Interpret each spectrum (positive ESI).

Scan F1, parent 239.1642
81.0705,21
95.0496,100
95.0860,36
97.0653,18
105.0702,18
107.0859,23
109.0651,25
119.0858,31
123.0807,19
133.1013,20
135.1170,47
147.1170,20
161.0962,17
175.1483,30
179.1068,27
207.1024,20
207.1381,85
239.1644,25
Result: C14H23O3+; most likely C14H22O3 as [M+H]+. No structure assigned. Elutes at 503 s.
Peak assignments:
- 81.0705 C6H9+
- 95.0496 C6H7O+
- 95.0860 C7H11+
- 97.0653 C6H9O+
- 105.0702 C8H9+
- 107.0859 C8H11+
- 109.0651 C7H9O+
- 119.0858 C9H11+
- 123.0807 C8H11O+
- 133.1013 C10H13+
- 135.1170 C10H15+
- 147.1170 C11H15+ loss of C3H8O3
- 161.0962 C11H13O+ loss of C3H10O2
- 175.1483 C13H19+ loss of CH2O2 + H2O
- 179.1068 C11H15O2+ loss of C3H8O
- 207.1381 C13H19O2+ loss of CH4O
- 239.1644 precursor

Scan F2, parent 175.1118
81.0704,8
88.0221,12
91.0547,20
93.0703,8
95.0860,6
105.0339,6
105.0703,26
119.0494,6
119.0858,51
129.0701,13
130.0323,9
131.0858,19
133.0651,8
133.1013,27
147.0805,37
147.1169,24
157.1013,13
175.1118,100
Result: Ion formula C12H15O+; adduct and structure open. Elutes at 493 s.
Peak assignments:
- 81.0704 C6H9+ loss of C6H6O
- 91.0547 C7H7+ loss of C5H8O
- 93.0703 C7H9+ loss of C5H6O
- 95.0860 C7H11+ loss of C5H4O
- 105.0339 C7H5O+ loss of C5H10
- 105.0703 C8H9+ loss of C4H6O
- 119.0494 C8H7O+ loss of C4H8
- 119.0858 C9H11+ loss of C3H4O
- 129.0701 C10H9+ loss of C2H6O
- 131.0858 C10H11+ loss of C2H4O
- 133.0651 C9H9O+ loss of C3H6
- 133.1013 C10H13+ loss of C2H2O
- 147.0805 C10H11O+ loss of C2H4
- 147.1169 C11H15+ loss of CO
- 157.1013 C12H13+ loss of H2O
- 175.1118 precursor

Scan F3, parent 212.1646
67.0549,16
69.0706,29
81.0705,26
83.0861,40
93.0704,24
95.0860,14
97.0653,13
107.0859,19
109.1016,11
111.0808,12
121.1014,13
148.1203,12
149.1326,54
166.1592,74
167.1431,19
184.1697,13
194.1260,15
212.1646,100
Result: Level 3: related to the [M+H-H2O]+ ion of Dodecanedioic acid, O=C(O)CCCCCCCCCCC(=O)O, with +HN -O (-0.9840 Da). That gives C12H22NO2+. The scaffold is a hypothesis. Elutes at 491 s.
Peak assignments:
- 67.0549 C5H7+
- 69.0706 C5H9+
- 81.0705 C6H9+
- 83.0861 C6H11+
- 93.0704 C7H9+
- 95.0860 C7H11+
- 97.0653 C6H9O+
- 107.0859 C8H11+
- 109.1016 C8H13+
- 111.0808 C7H11O+
- 121.1014 C9H13+ loss of C3H9NO2
- 149.1326 C11H17+ loss of CH5NO2
- 166.1592 C11H20N+ loss of CH2O2
- 167.1431 C11H19O+ loss of CH3NO
- 212.1646 precursor

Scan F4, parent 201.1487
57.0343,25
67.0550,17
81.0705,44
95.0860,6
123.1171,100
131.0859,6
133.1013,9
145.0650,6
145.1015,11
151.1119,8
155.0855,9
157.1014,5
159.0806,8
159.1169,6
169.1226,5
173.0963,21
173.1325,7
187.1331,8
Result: C11H21O3+; most likely C11H20O3 as [M+H]+. No structure assigned. Elutes at 505 s.
Peak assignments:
- 57.0343 C3H5O+
- 67.0550 C5H7+
- 81.0705 C6H9+
- 95.0860 C7H11+
- 123.1171 C9H15+ loss of C2H6O3
- 131.0859 C10H11+ loss of CH10O3
- 133.1013 C10H13+ loss of CH8O3
- 151.1119 C10H15O+ loss of CH6O2
- 169.1226 C10H17O2+ loss of CH4O
- 187.1331 C10H19O3+ loss of CH2

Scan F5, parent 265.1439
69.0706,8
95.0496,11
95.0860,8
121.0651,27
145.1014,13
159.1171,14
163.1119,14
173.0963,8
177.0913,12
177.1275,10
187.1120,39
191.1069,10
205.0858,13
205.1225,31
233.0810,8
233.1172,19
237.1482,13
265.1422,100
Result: No confident match or formula. Elutes at 490 s.

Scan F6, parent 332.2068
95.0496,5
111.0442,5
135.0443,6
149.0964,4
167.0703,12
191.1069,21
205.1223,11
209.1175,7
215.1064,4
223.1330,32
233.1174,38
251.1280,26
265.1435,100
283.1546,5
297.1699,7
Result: C16H30NO6+; most likely C16H26O6 as [M+NH4]+. No structure assigned. Elutes at 493 s.
Peak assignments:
- 95.0496 C6H7O+
- 111.0442 C6H7O2+
- 135.0443 C8H7O2+
- 149.0964 C10H13O+
- 167.0703 C9H11O3+
- 205.1223 C13H17O2+
- 215.1064 C14H15O2+
- 223.1330 C13H19O3+
- 233.1174 C14H17O3+ loss of C2H13NO3
- 251.1280 C14H19O4+ loss of C2H11NO2
- 265.1435 C15H21O4+ loss of CH9NO2
- 283.1546 C15H23O5+ loss of CH7NO
- 297.1699 C16H25O5+ loss of H2O + NH3

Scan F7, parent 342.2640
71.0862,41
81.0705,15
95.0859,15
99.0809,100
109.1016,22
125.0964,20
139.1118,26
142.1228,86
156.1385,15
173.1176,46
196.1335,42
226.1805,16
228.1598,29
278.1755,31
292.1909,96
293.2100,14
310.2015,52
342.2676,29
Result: Ion formula C19H36NO4+; adduct and structure open. Elutes at 500 s.
Peak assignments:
- 71.0862 C5H11+
- 81.0705 C6H9+
- 95.0859 C7H11+
- 99.0809 C6H11O+
- 109.1016 C8H13+
- 125.0964 C8H13O+
- 139.1118 C9H15O+
- 142.1228 C8H16NO+
- 156.1385 C9H18NO+
- 173.1176 C9H17O3+
- 196.1335 C11H18NO2+
- 226.1805 C13H24NO2+
- 228.1598 C12H22NO3+
- 342.2676 precursor

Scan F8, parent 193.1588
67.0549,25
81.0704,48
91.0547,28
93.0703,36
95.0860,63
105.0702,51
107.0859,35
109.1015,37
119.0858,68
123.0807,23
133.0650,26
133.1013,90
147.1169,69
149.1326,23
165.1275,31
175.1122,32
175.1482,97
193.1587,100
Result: Ion formula C13H21O+; adduct and structure open. Possibly formed in the source. Elutes at 486 s.
Peak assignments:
- 67.0549 C5H7+
- 81.0704 C6H9+
- 91.0547 C7H7+
- 93.0703 C7H9+
- 95.0860 C7H11+ loss of C6H10O
- 105.0702 C8H9+ loss of C5H12O
- 107.0859 C8H11+ loss of C5H10O
- 109.1015 C8H13+ loss of C5H8O
- 119.0858 C9H11+ loss of C4H10O
- 123.0807 C8H11O+ loss of C5H10
- 133.1013 C10H13+ loss of C3H8O
- 147.1169 C11H15+ loss of C2H6O
- 149.1326 C11H17+ loss of C2H4O
- 165.1275 C11H17O+ loss of C2H4
- 175.1482 C13H19+ loss of H2O
- 193.1587 precursor

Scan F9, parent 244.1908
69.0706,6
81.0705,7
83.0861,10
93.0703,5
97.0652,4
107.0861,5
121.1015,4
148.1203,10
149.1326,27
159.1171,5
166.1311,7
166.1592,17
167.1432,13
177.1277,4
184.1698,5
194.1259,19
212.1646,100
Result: C13H26NO3+; most likely C13H25NO3 as [M+H]+. No structure assigned. Elutes at 491 s.
Peak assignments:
- 69.0706 C5H9+
- 81.0705 C6H9+
- 83.0861 C6H11+
- 93.0703 C7H9+
- 97.0652 C6H9O+
- 107.0861 C8H11+
- 121.1015 C9H13+
- 149.1326 C11H17+ loss of C2H9NO3
- 159.1171 C12H15+ loss of CH11NO3
- 166.1592 C11H20N+ loss of C2H6O3
- 167.1432 C11H19O+ loss of C2H7NO2
- 177.1277 C12H17O+ loss of CH9NO2
- 184.1698 C11H22NO+ loss of C2H4O2
- 212.1646 C12H22NO2+ loss of CH4O

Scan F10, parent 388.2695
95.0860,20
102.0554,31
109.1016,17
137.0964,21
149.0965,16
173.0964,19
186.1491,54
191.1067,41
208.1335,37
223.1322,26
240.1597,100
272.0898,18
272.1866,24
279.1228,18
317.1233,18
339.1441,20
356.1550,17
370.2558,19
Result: Best formula C20H37NO6 as [M+H]+; not identified further. Elutes at 498 s.
Peak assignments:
- 95.0860 C7H11+
- 102.0554 C4H8NO2+
- 109.1016 C8H13+
- 137.0964 C9H13O+
- 149.0965 C10H13O+
- 173.0964 C12H13O+
- 186.1491 C10H20NO2+
- 191.1067 C12H15O2+
- 208.1335 C12H18NO2+
- 240.1597 C13H22NO3+
- 272.1866 C14H26NO4+

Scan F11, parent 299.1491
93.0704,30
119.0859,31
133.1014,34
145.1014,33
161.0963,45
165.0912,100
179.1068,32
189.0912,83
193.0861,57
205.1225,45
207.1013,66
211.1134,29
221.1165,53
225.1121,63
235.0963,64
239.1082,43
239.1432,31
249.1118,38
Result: C15H23O6+; most likely C15H22O6 as [M+H]+. No structure assigned. Elutes at 502 s.
Peak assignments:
- 93.0704 C7H9+
- 119.0859 C9H11+
- 133.1014 C10H13+
- 145.1014 C11H13+
- 161.0963 C11H13O+
- 165.0912 C10H13O2+
- 179.1068 C11H15O2+
- 189.0912 C12H13O2+
- 193.0861 C11H13O3+
- 205.1225 C13H17O2+ loss of C2H6O4
- 207.1013 C12H15O3+ loss of C3H8O3
- 225.1121 C12H17O4+ loss of C3H6O2
- 235.0963 C13H15O4+ loss of C2H8O2

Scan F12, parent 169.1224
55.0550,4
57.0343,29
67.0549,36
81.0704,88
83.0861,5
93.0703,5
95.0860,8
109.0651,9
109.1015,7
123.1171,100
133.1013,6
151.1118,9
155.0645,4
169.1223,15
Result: Ion formula C10H17O2+; adduct and structure open. Elutes at 504 s.
Peak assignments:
- 55.0550 C4H7+
- 57.0343 C3H5O+
- 67.0549 C5H7+
- 81.0704 C6H9+ loss of C4H8O2
- 83.0861 C6H11+ loss of C4H6O2
- 93.0703 C7H9+ loss of C3H8O2
- 95.0860 C7H11+ loss of C3H6O2
- 109.0651 C7H9O+ loss of C3H8O
- 109.1015 C8H13+ loss of C2H4O2
- 123.1171 C9H15+ loss of CH2O2
- 133.1013 C10H13+ loss of 2 H2O
- 151.1118 C10H15O+ loss of H2O
- 169.1223 precursor

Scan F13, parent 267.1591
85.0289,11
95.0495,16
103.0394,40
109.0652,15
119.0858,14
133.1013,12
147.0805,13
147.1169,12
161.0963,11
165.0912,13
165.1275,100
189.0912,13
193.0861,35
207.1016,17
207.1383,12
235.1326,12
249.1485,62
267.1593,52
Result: Ion formula C15H23O4+; adduct and structure open. Elutes at 499 s.
Peak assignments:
- 85.0289 C4H5O2+
- 95.0495 C6H7O+
- 103.0394 C4H7O3+
- 109.0652 C7H9O+
- 119.0858 C9H11+
- 133.1013 C10H13+
- 147.0805 C10H11O+
- 147.1169 C11H15+
- 161.0963 C11H13O+
- 165.0912 C10H13O2+
- 165.1275 C11H17O+
- 189.0912 C12H13O2+ loss of C3H10O2
- 193.0861 C11H13O3+ loss of C4H10O
- 207.1016 C12H15O3+ loss of C3H8O
- 207.1383 C13H19O2+ loss of C2H4O2
- 235.1326 C14H19O3+ loss of CH4O
- 249.1485 C15H21O3+ loss of H2O
- 267.1593 precursor

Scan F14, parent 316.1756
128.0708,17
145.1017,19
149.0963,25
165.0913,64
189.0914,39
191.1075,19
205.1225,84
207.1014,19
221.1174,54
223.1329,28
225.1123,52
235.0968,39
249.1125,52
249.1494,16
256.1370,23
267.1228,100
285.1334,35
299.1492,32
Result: Ion formula C15H26NO6+; adduct and structure open. Elutes at 502 s.
Peak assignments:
- 145.1017 C11H13+
- 149.0963 C10H13O+
- 165.0913 C10H13O2+
- 189.0914 C12H13O2+
- 191.1075 C12H15O2+
- 205.1225 C13H17O2+
- 207.1014 C12H15O3+
- 221.1174 C13H17O3+ loss of C2H9NO3
- 223.1329 C13H19O3+ loss of C2H7NO3
- 225.1123 C12H17O4+ loss of C3H9NO2
- 235.0968 C13H15O4+ loss of C2H11NO2
- 249.1125 C14H17O4+ loss of CH9NO2
- 267.1228 C14H19O5+ loss of CH7NO
- 285.1334 C14H21O6+ loss of CH5N
- 299.1492 C15H23O6+ loss of NH3

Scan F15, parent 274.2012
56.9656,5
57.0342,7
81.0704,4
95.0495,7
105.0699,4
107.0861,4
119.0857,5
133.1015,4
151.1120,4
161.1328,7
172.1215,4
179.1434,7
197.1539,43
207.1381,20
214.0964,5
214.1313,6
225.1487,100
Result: C14H28NO4+; most likely C14H24O4 as [M+NH4]+. No structure assigned. Elutes at 504 s.
Peak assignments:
- 57.0342 C3H5O+
- 81.0704 C6H9+
- 95.0495 C6H7O+
- 105.0699 C8H9+
- 107.0861 C8H11+
- 119.0857 C9H11+
- 133.1015 C10H13+
- 161.1328 C12H17+
- 179.1434 C12H19O+ loss of C2H9NO3
- 197.1539 C12H21O2+ loss of C2H7NO2
- 207.1381 C13H19O2+ loss of CH9NO2
- 225.1487 C13H21O3+ loss of CH7NO

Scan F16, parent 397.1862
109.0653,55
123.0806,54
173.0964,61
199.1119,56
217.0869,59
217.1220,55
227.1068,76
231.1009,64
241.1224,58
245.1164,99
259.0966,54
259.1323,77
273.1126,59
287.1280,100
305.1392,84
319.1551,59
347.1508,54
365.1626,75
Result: C20H29O8+; most likely C20H28O8 as [M+H]+. No structure assigned. Elutes at 487 s.
Peak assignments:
- 109.0653 C7H9O+
- 123.0806 C8H11O+
- 173.0964 C12H13O+
- 199.1119 C14H15O+
- 217.0869 C13H13O3+
- 217.1220 C14H17O2+
- 287.1280 C17H19O4+
- 305.1392 C17H21O5+ loss of C3H8O3
- 319.1551 C18H23O5+ loss of C2H6O3
- 347.1508 C19H23O6+ loss of CH6O2

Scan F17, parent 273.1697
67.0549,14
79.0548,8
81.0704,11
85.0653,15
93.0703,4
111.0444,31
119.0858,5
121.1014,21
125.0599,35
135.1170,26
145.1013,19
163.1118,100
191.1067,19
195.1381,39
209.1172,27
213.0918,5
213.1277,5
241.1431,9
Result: C14H25O5+; most likely C14H24O5 as [M+H]+. No structure assigned. Elutes at 498 s.
Peak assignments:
- 67.0549 C5H7+
- 79.0548 C6H7+
- 81.0704 C6H9+
- 85.0653 C5H9O+
- 93.0703 C7H9+
- 111.0444 C6H7O2+
- 119.0858 C9H11+
- 121.1014 C9H13+
- 125.0599 C7H9O2+
- 135.1170 C10H15+
- 145.1013 C11H13+
- 163.1118 C11H15O+
- 191.1067 C12H15O2+ loss of C2H10O3
- 195.1381 C12H19O2+ loss of C2H6O3
- 209.1172 C12H17O3+ loss of C2H8O2

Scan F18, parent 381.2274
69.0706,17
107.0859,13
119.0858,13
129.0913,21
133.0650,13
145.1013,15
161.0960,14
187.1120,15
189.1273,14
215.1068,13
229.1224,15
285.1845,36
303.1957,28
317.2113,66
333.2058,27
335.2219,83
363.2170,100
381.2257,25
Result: C21H33O6+; most likely C21H32O6 as [M+H]+. No structure assigned. Elutes at 501 s.
Peak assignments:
- 69.0706 C5H9+
- 107.0859 C8H11+
- 119.0858 C9H11+
- 129.0913 C7H13O2+
- 133.0650 C9H9O+
- 145.1013 C11H13+
- 161.0960 C11H13O+
- 187.1120 C13H15O+
- 189.1273 C13H17O+
- 303.1957 C19H27O3+ loss of C2H6O3
- 317.2113 C20H29O3+ loss of CH2O2 + H2O
- 335.2219 C20H31O4+ loss of CH2O2
- 363.2170 C21H31O5+ loss of H2O
- 381.2257 precursor

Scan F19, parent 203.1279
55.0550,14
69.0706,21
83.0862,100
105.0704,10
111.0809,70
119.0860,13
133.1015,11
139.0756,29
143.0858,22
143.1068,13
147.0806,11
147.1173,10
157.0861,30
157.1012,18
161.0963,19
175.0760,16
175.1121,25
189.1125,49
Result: C10H19O4+; most likely C10H18O4 as [M+H]+. No structure assigned. Elutes at 488 s.
Ranked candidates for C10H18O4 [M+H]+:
- 8-ethoxy-8-oxooctanoic acid, CCOC(=O)CCCCCCC(=O)O: 18%
- Dimethyl suberate, COC(=O)CCCCCCC(=O)OC: 13%
- Sebacic acid, O=C(O)CCCCCCCCC(=O)O: 9%
- COC(=O)CCCCCCCC(=O)O: 8%
- something else: 52%
Peak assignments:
- 55.0550 C4H7+
- 69.0706 C5H9+
- 83.0862 C6H11+
- 105.0704 C8H9+ loss of C2H10O4
- 111.0809 C7H11O+ loss of C3H8O3
- 119.0860 C9H11+ loss of CH8O4
- 139.0756 C8H11O2+ loss of C2H8O2
- 143.1068 C8H15O2+ loss of C2H4O2
- 157.0861 C8H13O3+ loss of C2H6O
- 189.1125 C9H17O4+ loss of CH2

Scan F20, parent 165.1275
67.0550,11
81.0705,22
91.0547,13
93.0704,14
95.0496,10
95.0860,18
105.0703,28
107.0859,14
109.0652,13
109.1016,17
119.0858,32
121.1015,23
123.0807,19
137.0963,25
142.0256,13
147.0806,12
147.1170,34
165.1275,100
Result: Ion formula C11H17O+; adduct and structure open. Elutes at 492 s.
Peak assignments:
- 67.0550 C5H7+ loss of C6H10O
- 81.0705 C6H9+ loss of C5H8O
- 91.0547 C7H7+ loss of C4H10O
- 93.0704 C7H9+ loss of C4H8O
- 95.0496 C6H7O+ loss of C5H10
- 95.0860 C7H11+ loss of C4H6O
- 105.0703 C8H9+ loss of C3H8O
- 107.0859 C8H11+ loss of C3H6O
- 109.0652 C7H9O+ loss of C4H8
- 109.1016 C8H13+ loss of C3H4O
- 119.0858 C9H11+ loss of C2H6O
- 121.1015 C9H13+ loss of C2H4O
- 123.0807 C8H11O+ loss of C3H6
- 137.0963 C9H13O+ loss of C2H4
- 147.1170 C11H15+ loss of H2O
- 165.1275 precursor

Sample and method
Source given for the study: dissolved organic matter
Mass spectrometer: Q Exactive Plus
Preparation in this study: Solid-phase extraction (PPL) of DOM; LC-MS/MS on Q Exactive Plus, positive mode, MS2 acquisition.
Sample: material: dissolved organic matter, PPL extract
Data set: NIOZ data for DOM interlaboratory study
